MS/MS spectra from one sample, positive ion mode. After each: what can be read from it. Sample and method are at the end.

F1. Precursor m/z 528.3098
strong, above 30% of base peak at m/z 387.2907 [C25H39O3+].
medium, 5-30% at m/z 93.0691 [C7H9+] / 95.0843 / 145.0992 / 184.0731 [C5H15NO4P+] / 363.2911 [C23H39O3+] / 388.2914 / 389.2687 [C24H37O4+] / 471.2492 [C24H40O7P+].
weak, below 5% at m/z 81.0721 / 104.1069 [C5H14NO+] / 105.0720 / 121.1010 [C9H13+] / 131.0840 / 133.1005 [C10H13+] / 135.1134 / 159.1170 / 164.0016 / 356.3005 / 483.2495 [C25H40O7P+].
The ion is C27H47NO7P+. Likely class: Glycerophospholipids. Retention 6.9 min.

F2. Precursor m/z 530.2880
strong, above 30% of base peak at m/z 103.0389 [C4H7O3+] / 157.0500 [C7H9O4+] / 387.2893 [C25H39O3+] / 389.2693 [C24H37O4+] / 390.2714.
medium, 5-30% at m/z 79.0563 / 91.0549 [C7H7+] / 93.0711 / 95.0858 [C7H11+] / 105.0706 [C8H9+] / 107.0866 [C8H11+] / 117.0685 / 119.0858 [C9H11+] / 121.0997 / 131.0849 [C10H11+] / 133.1011 [C10H13+] / 147.1155 / 157.1002 / 161.1315 / 171.1139 / 184.0743 [C5H15NO4P+] / 185.1329 [C14H17+] / 203.1800 [C15H23+] / 225.1112 / 269.2263 [C20H29+] / 330.2809 [C22H36NO+] / 365.2722 [C25H35NO+•] / 388.2908.
weak, below 5% at m/z 104.1081 [C5H14NO+] / 120.9640 / 123.0833 / 145.1001 / 197.0817 [C10H13O4+] / 201.1589 / 244.0558 / 391.2823.
The ion is C26H45NO8P+. Likely class: Glycerophospholipids. Retention 7.0 min.

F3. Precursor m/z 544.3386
strong, above 30% of base peak at m/z 184.0732.
medium, 5-30% at m/z 146.9811 [C2H5NaO4P+] / 185.0766 / 339.2876 [C19H40NaO3+] / 475.2034 / 485.2657 [C23H43NaO7P+] / 544.3441 [precursor].
weak, below 5% at m/z 340.2962 / 419.1779 / 483.2587 / 486.2672.
The ion is C26H52NNaO7P+. Likely class: Glycerophospholipids. Retention 7.1 min.

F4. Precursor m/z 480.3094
strong, above 30% of base peak at m/z 104.1073 [C5H14NO+] / 184.0732 [C5H15NO4P+].
medium, 5-30% at m/z 86.0969 [C5H12N+] / 125.0001 [C2H6O4P+] / 240.0998 [C8H19NO5P+].
weak, below 5% at m/z 105.1101 / 181.0275 / 185.0764 / 339.2906.
lysophosphatidylcholine; LPC 15:1; C23H46NO7P; [M+H]+. Double-bond position and branching are not determined. Retention 7.2 min.

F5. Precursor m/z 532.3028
strong, above 30% of base peak at m/z 391.2841 [C24H39O4+].
medium, 5-30% at m/z 93.0702 [C7H9+] / 107.0877 / 121.0992 / 332.2924 / 358.3119 [C24H40NO+] / 389.3023 / 390.3093 / 392.2856.
weak, below 5% at m/z 91.0564 / 105.0679 / 147.1124 / 149.1329 / 173.1335 [C13H17+] / 184.0720 / 393.2915.
The ion is C26H47NO8P+. Likely class: Glycerophospholipids. Retention 7.2 min.

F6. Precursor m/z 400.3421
strong, above 30% of base peak at m/z 283.2631 [C18H35O2+].
medium, 5-30% at m/z 85.0294 [C4H5O2+] / 144.1020 [C7H14NO2+] / 284.2654 / 341.2697 [C20H37O4+] / 400.3421 [precursor].
The ion is C23H46NO4+. Retention 7.4 min.

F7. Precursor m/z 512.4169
strong, above 30% of base peak at m/z 89.0602 [C4H9O2+] / 133.0860 [C6H13O3+] / 177.1114 / 327.2008 [C14H31O8+].
medium, 5-30% at m/z 134.0894 / 221.1381 [C10H21O5+] / 239.1497 [C10H23O6+] / 283.1758 [C12H27O7+] / 328.2039 / 359.2546 / 421.1954 / 422.2007 / 439.1997 / 449.2456 / 509.3279.
C26H58NO8+; most likely C26H54O8 as [M+NH4]+. No structure assigned. Likely class: Organooxygen compounds. Retention 7.8 min.
Structure candidates for C26H54O8 [M+NH4]+, most likely first: Dodecylheptaglycol, CCCCCCCCCCCCOCCOCCOCCOCCOCCOCCOCCO 0.38; CCCCCCCCCCC(C)OCCOCCOCCOCCOCCOCCOCCO (in silico) 0.04; CCCCCCCC(CCCC)OCCOCCOCCOCCOCCOCCOCCO 0.04; something else 0.54

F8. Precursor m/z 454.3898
strong, above 30% of base peak at m/z 85.0296 / 454.3894 [precursor].
medium, 5-30% at m/z 144.1015 [C7H14NO2+] / 395.3170 [C24H43O4+].
weak, below 5% at m/z 60.0835 / 107.0863 / 121.0998 / 135.1138 / 139.1075 / 149.1348 / 153.1289 / 231.0790 / 255.1571 / 275.2705 / 293.2811 / 297.2047 / 325.2369 [C19H33O4+] / 337.3082 / 396.3199.
Level 3: CAR 20:1 | C27H51NO4 | [M+H]+. The chain is known only by its carbons and double bonds. Retention 8.2 min.

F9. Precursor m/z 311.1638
strong, above 30% of base peak at m/z 135.0441 [C8H7O2+ methylenedioxybenzyl or methoxybenzoyl] / 161.0964 [C11H13O+ from *C(=O)c1ccc(C(C)(C)C)cc1].
medium, 5-30% at m/z 146.0729 / 162.0998 / 177.0533 / 311.1637 [precursor].
Level 2: Avobenzone | C20H22O3 | [M+H]+ | COc1ccc(C(=O)CC(=O)c2ccc(C(C)(C)C)cc2)cc1. (Phenylpropanoids and polyketides > Linear 1,3-diarylpropanoids). Retention 8.4 min.

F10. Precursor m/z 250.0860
strong, above 30% of base peak at m/z 177.0695 [C14H9+] / 203.0724 [C15H9N+•] / 204.0804 [C15H10N+] / 232.0748 [C16H10NO+].
medium, 5-30% at m/z 105.0336 [C7H5O+] / 176.0618 [C14H8+•] / 178.0779 / 179.0831 / 205.0809 / 233.0784.
weak, below 5% at m/z 104.0499 / 157.0287 / 202.0676 / 206.0941 / 250.0865 [precursor].
Level 3: C16H11NO2 | [M+H]+ | 2-Cyano-3,3-diphenylacrylic acid or isomer | N#CC(C(=O)O)=C(c1ccccc1)c1ccccc1. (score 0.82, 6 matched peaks). Retention 8.6 min.

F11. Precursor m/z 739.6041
strong, above 30% of base peak at m/z 381.2972 [C21H42NaO4+].
medium, 5-30% at m/z 133.0854 / 184.0712 / 337.0945 / 382.3026 / 737.4778 / 737.9869.
weak, below 5% at m/z 338.1154.
The ion is C42H84NaO8+. Retention 9.2 min.

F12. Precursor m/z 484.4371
strong, above 30% of base peak at m/z 484.4351 [precursor].
medium, 5-30% at m/z 85.0297 / 221.0799 / 425.3654 [C26H49O4+] / 482.3819 / 482.5319.
weak, below 5% at m/z 144.1022 [C7H14NO2+] / 179.0714 / 184.0662 / 426.3776 / 481.3537 / 482.3527.
Fragments are those of a acylcarnitine. Mass fits CAR 22:0, C29H57NO4, as [M+H]+. Branching and the place of the chain on the backbone are not determined. Retention 9.5 min.

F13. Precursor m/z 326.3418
strong, above 30% of base peak at m/z 326.3419 [precursor].
medium, 5-30% at m/z 284.2949 [C18H38NO+].
weak, below 5% at m/z 74.0617 / 228.8933 / 233.8976 / 261.8940 / 285.2978 / 324.3266.
The ion is C21H44NO+. Retention 9.8 min.
Structure candidates for C21H43NO [M+H]+, most likely first: 16-methyl-N-propan-2-ylheptadecanamide, CC(C)CCCCCCCCCCCCCCC(=O)NC(C)C 0.11; N-propan-2-yloctadecanamide, CCCCCCCCCCCCCCCCCC(=O)NC(C)C 0.09; something else 0.80

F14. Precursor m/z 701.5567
strong, above 30% of base peak at m/z 184.0733 [C5H15NO4P+] / 699.4728.
medium, 5-30% at m/z 185.0760 / 699.9797.
weak, below 5% at m/z 124.9974 / 701.5574 [precursor].
[M+H]+ of SM 34:2;O2, C39H77N2O6P (rule-based lipid annotation). Retention 10.1 min.

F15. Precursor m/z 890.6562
strong, above 30% of base peak at m/z 264.2693 [C18H34N+] / 548.5425 [C36H70NO2+].
medium, 5-30% at m/z 252.2698 [C17H34N+] / 265.2720 / 282.2789 [C18H36NO+] / 530.5310 [C36H68NO+] / 531.5328 / 549.5455 / 550.5504 / 584.5161 / 872.6451 [C48H90NO12+] / 873.6552.
weak, below 5% at m/z 266.2783 / 283.2818 / 518.5248 / 532.5456 [C36H70NO+] / 710.5894 / 874.6575.
C48H92NO13+; most likely C48H91NO13 as [M+H]+. No structure assigned. Likely class: Sphingolipids. Retention 10.7 min.

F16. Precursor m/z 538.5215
strong, above 30% of base peak at m/z 236.2373 [C16H30N+] / 264.2690 [C18H34N+].
medium, 5-30% at m/z 237.2419 / 252.2681 [C17H34N+] / 254.2485 [C16H32NO+] / 265.2733 / 282.2792 [C18H36NO+].
weak, below 5% at m/z 224.2373 [C15H30N+] / 283.2840 / 520.5099 [C34H66NO2+].
ceramide; Cer 34:1;O2; C34H67NO3; [M+H]+. Retention 11.4 min.

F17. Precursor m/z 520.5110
strong, above 30% of base peak at m/z 236.2369 [C16H30N+] / 264.2698 [C18H34N+].
medium, 5-30% at m/z 184.0766 / 237.2362 / 252.2690 [C17H34N+] / 253.2694 / 254.2448 / 264.2314 [C17H30NO+] / 265.2724 / 282.2783 [C18H36NO+] / 506.5300 / 517.3702 / 520.5105 [precursor].
weak, below 5% at m/z 224.2352 / 381.3348.
ceramide; Cer 34:1;O2; C34H67NO3; [M+H-H2O]+. Retention 11.4 min.

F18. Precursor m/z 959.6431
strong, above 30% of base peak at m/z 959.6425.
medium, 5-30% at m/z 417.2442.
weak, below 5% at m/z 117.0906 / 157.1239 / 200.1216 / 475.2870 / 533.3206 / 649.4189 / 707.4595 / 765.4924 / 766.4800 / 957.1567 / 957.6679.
Unassigned. Retention 11.5 min.

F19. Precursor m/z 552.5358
strong, above 30% of base peak at m/z 250.2538 [C17H32N+] / 550.6277.
medium, 5-30% at m/z 238.2543 [C16H32N+] / 251.2565 / 264.2697 [C18H34N+] / 268.2635 [C17H34NO+] / 269.2672 / 534.5276 [C35H68NO2+].
weak, below 5% at m/z 135.0031 / 239.2590 / 535.5230.
C35H70NO3+; most likely C35H69NO3 as [M+H]+. No structure assigned. Likely class: Sphingolipids. Retention 11.7 min.

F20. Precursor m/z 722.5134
strong, above 30% of base peak at m/z 359.2588 [C23H35O3+].
medium, 5-30% at m/z 121.1011 [C9H13+] / 131.0847 / 133.1019 [C10H13+] / 147.1152 / 149.1330 [C11H17+] / 201.1652 / 266.2829 / 279.2685 [C19H35O+] / 328.2598 / 360.2640 / 361.2723 [C23H37O3+] / 364.2617 [C18H39NO4P+] / 365.2654 / 581.4957 [C39H65O3+].
weak, below 5% at m/z 81.0697 [C6H9+] / 93.0716 / 95.0861 [C7H11+] / 107.0881 / 117.0712 / 119.0850 / 129.0553 / 135.1175 [C10H15+] / 143.0869 / 145.1012 [C11H13+] / 157.1010 / 159.1171 / 173.1321 [C13H17+] / 261.2550 / 267.2095 / 280.2725 / 362.2565 / 582.4970.
C41H73NO7P+; most likely C41H72NO7P as [M+H]+. No structure assigned. Likely class: Glycerophospholipids. Retention 13.1 min.

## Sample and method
Source given for the study: food metagenome
MS platform: maXis
Sample metadata: material: Chicken_breast_raw; setting: solid material, frozen; extract: ethanol-water (19:1); method: C18 reverse phase UHPLC, ESI positive, Bruker maXis impact HD
Project: GFOP - Food - Beverage - Data set 1
